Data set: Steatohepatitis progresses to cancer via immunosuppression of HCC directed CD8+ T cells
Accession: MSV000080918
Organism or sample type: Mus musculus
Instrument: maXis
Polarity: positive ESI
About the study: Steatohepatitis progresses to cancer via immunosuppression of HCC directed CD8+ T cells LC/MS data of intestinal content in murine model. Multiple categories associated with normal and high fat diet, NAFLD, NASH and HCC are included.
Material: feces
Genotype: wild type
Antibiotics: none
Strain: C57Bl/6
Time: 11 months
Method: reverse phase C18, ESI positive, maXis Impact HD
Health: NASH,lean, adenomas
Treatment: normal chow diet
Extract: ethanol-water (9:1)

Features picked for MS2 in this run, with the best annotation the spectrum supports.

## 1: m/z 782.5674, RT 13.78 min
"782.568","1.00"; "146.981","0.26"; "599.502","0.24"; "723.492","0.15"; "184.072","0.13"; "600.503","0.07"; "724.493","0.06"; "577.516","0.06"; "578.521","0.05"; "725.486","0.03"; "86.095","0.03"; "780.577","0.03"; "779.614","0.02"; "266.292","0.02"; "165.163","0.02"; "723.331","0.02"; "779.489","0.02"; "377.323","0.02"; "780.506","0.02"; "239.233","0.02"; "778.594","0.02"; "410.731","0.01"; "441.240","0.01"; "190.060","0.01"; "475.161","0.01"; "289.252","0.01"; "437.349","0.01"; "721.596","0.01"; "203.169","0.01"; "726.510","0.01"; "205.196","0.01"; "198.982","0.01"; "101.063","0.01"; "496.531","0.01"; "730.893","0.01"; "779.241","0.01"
C42H82NNaO8P+; most likely C42H82NO8P as [M+Na]+. No structure assigned. Likely class: Glycerophospholipids.
Peak assignments: m/z 782.568 C42H82NNaO8P+ (precursor); m/z 723.492 C39H73NaO8P+ (C3H9N lost); m/z 377.323 C21H45O5+; m/z 289.252 C20H33O+; m/z 239.233 C16H31O+; m/z 165.163 C12H21+; m/z 146.981 C2H5NaO4P+; m/z 86.095 C5H12N+

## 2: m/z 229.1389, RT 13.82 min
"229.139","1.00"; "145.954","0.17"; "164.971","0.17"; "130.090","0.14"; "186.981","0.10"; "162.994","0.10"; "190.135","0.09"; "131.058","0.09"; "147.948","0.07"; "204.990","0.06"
Unassigned.

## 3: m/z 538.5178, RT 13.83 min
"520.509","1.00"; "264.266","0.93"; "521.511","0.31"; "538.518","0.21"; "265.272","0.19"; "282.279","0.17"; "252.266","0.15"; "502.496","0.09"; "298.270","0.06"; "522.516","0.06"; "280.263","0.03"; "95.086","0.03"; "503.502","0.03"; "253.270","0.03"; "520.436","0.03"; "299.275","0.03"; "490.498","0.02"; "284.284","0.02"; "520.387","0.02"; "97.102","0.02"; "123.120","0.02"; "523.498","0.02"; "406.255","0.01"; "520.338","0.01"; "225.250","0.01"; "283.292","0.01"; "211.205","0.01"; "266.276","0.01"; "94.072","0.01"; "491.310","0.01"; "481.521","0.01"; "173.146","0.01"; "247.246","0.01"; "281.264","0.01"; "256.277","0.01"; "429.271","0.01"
Level 3: Cer 18:1;O2/16:0 | C34H67NO3 | [M+H]+.
Peak assignments: m/z 538.518 C34H68NO3+ (precursor); m/z 520.509 C34H66NO2+ (H2O lost); m/z 502.496 C34H64NO+ (2 H2O lost); m/z 298.270 C18H36NO2+; m/z 282.279 C18H36NO+; m/z 264.266 C18H34N+; m/z 252.266 C17H34N+

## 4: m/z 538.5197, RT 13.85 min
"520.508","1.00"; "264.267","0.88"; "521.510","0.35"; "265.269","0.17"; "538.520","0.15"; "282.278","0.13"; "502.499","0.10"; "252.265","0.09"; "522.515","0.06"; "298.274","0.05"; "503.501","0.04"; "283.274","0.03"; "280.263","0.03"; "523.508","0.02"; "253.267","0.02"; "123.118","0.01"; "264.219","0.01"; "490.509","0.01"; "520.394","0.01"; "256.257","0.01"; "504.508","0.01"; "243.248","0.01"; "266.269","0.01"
Lipid: Cer 18:1;O2/16:0 (C34H67NO3, [M+H]+).
Peak assignments: m/z 538.520 C34H68NO3+ (precursor); m/z 520.508 C34H66NO2+ (H2O lost); m/z 502.499 C34H64NO+ (2 H2O lost); m/z 298.274 C18H36NO2+; m/z 282.278 C18H36NO+; m/z 264.267 C18H34N+; m/z 252.265 C17H34N+

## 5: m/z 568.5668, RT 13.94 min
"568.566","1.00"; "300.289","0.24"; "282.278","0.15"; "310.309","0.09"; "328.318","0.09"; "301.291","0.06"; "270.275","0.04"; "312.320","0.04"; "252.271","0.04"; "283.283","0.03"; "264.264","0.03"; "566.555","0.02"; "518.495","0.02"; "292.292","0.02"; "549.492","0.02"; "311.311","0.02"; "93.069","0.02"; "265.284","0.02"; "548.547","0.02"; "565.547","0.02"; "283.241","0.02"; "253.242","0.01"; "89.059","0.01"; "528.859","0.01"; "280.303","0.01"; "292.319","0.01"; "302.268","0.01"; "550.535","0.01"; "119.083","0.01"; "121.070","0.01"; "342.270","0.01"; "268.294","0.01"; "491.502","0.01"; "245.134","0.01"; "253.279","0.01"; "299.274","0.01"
Composition C36H74NO3+; not identified further.
Peak assignments: m/z 568.566 C36H74NO3+ (precursor); m/z 328.318 C20H42NO2+; m/z 312.320 C20H42NO+; m/z 310.309 C20H40NO+; m/z 302.268 C17H36NO3+; m/z 300.289 C18H38NO2+; m/z 282.278 C18H36NO+; m/z 270.275 C17H36NO+; m/z 265.284 C19H37+; m/z 264.264 C18H34N+; m/z 119.083 C9H11+; m/z 93.069 C7H9+

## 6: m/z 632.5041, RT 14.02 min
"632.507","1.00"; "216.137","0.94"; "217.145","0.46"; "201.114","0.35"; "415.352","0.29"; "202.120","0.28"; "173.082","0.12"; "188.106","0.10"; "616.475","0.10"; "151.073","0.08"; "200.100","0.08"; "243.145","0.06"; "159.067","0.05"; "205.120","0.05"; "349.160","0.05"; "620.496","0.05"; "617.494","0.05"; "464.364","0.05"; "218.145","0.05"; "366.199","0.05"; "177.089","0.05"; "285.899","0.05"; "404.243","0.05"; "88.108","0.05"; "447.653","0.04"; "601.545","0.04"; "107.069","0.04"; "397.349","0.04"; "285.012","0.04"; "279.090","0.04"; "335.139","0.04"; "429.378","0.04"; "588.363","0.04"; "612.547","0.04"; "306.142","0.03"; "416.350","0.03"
Unassigned.

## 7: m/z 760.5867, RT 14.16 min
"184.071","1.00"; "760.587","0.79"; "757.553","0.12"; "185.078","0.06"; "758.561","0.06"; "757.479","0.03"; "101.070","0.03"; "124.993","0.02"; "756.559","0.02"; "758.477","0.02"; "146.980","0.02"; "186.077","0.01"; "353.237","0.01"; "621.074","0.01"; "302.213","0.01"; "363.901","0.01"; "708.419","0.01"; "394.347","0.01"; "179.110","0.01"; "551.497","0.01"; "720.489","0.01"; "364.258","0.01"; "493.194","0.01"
C42H83NO8P+; most likely C42H82NO8P as [M+H]+. No structure assigned. Likely class: Glycerophospholipids.
Peak assignments: m/z 760.587 C42H83NO8P+ (precursor); m/z 185.078 C9H13O4+; m/z 184.071 C5H15NO4P+

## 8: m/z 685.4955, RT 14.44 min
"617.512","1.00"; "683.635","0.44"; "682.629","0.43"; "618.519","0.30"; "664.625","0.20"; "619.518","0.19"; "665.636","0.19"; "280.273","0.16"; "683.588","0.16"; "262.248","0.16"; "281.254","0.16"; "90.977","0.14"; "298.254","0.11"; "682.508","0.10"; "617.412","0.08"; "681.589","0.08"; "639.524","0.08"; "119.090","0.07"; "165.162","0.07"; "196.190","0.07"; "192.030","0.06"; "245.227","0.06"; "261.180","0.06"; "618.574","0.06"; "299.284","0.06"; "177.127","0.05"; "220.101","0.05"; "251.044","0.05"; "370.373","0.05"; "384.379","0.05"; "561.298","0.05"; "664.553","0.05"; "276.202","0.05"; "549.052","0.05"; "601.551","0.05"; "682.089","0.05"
No annotation.

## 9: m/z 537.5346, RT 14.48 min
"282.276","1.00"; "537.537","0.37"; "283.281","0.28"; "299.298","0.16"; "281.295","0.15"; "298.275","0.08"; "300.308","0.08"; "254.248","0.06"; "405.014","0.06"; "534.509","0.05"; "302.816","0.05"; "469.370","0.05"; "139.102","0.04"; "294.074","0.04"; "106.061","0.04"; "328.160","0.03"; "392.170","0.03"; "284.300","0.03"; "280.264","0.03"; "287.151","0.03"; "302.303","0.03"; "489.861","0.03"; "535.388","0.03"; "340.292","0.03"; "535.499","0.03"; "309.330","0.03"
C34H69N2O2+; most likely C34H68N2O2 as [M+H]+. No structure assigned. Likely class: Fatty Acyls.
Possible structures for C34H68N2O2 [M+H]+ (probability): N-[2-(hexadecanoylamino)ethyl]hexadecanamide, CCCCCCCCCCCCCCCC(=O)NCCNC(=O)CCCCCCCCCCCCCCC: 0.60; not listed: 0.40
Peak assignments: m/z 537.537 C34H69N2O2+ (precursor); m/z 282.276 C18H36NO+; m/z 281.295 C18H37N2+; m/z 254.248 C16H32NO+

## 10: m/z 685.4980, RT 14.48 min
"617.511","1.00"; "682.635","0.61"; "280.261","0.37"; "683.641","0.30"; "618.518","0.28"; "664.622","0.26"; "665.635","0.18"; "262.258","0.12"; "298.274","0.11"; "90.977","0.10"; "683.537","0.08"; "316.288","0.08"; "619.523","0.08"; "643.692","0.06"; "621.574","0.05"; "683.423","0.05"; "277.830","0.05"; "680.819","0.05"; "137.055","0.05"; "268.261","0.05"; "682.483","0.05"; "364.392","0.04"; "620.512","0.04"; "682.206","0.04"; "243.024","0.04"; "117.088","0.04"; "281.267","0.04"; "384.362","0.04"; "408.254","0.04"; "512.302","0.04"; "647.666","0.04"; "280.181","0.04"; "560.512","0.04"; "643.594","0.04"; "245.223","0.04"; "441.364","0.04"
Unassigned.

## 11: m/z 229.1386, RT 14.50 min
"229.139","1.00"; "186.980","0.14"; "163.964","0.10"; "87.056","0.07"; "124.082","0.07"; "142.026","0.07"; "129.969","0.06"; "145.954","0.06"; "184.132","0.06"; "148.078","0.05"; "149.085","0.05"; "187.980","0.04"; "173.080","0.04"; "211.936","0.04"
No annotation.

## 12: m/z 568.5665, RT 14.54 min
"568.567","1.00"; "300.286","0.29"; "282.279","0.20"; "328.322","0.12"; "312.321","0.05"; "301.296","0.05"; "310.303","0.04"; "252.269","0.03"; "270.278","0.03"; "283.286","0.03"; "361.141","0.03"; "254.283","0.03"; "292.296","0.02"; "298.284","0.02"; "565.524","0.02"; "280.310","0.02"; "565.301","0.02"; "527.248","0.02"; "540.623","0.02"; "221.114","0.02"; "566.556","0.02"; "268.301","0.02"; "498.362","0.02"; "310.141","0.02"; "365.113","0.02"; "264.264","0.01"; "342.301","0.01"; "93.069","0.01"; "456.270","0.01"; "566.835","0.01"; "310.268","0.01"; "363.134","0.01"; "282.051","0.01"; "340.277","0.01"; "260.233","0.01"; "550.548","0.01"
Composition C36H74NO3+; not identified further.
Peak assignments: m/z 568.567 C36H74NO3+ (precursor); m/z 550.548 C36H72NO2+ (H2O lost); m/z 328.322 C20H42NO2+; m/z 312.321 C20H42NO+; m/z 300.286 C18H38NO2+; m/z 292.296 C20H38N+; m/z 282.279 C18H36NO+; m/z 270.278 C17H36NO+; m/z 264.264 C18H34N+; m/z 254.283 C17H36N+; m/z 252.269 C17H34N+; m/z 93.069 C7H9+

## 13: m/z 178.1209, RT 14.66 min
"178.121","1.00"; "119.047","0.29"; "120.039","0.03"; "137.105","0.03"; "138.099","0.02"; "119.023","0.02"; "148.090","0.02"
Composition C11H16NO+; not identified further.
Peak assignments: m/z 178.121 C11H16NO+ (precursor); m/z 119.047 C8H7O+ (C3H9N lost)
